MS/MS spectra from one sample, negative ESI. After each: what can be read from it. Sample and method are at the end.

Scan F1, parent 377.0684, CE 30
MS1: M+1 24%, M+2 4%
107.0488 3
189.0540 3
253.1220 10 C17H17O2-
297.1122 91 C18H17O4- (loss of SO3)
328.3374 2
377.0685 100 precursor
Assignment: Ion C18H17O7S-, likely [M-H]- of C18H18O7S; structure open. Elutes at 1.8 min.
Possible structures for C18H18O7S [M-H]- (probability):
- Enterolactone 3''-sulfate, O=C1OCC(Cc2cccc(OS(=O)(=O)O)c2)C1Cc1cccc(O)c1 0.27
- Enterolactone 3'-sulfate, O=C1OCC(Cc2cccc(O)c2)C1Cc1cccc(OS(=O)(=O)O)c1 0.27
- not listed 0.46

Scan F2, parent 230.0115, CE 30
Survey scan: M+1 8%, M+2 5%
79.9555 3
117.9269 3
150.0543 100 C8H8NO2- (loss of SO3)
200.8275 3
230.0115 59 precursor
Assignment: Ion C8H8NO5S-, likely [M-H]- of C8H9NO5S; structure open. Elutes at 1.8 min.
Possible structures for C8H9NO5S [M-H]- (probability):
- Paracetamol sulfate, CC(=O)Nc1ccc(OS(=O)(=O)O)cc1 0.14
- Benzeneacetamide-4-O-sulphate, NC(=O)Cc1ccc(OS(=O)(=O)O)cc1 0.04
- not listed 0.82

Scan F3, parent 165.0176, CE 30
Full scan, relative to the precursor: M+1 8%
83.0252 3
89.1105 3
114.0906 3
114.1280 3
121.0277 100 C7H5O2- (loss of CO2)
149.0082 3
165.0178 7 precursor
Assignment: Ion C8H5O4-, likely [M-H]- of C8H6O4; structure open. Elutes at 1.8 min.

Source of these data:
Mass spectrometer: Thermo Q Exactive Plus Orbitrap
Sample: method: HILIC, negative mode; run type: pooled QC; material: Jejunum
Data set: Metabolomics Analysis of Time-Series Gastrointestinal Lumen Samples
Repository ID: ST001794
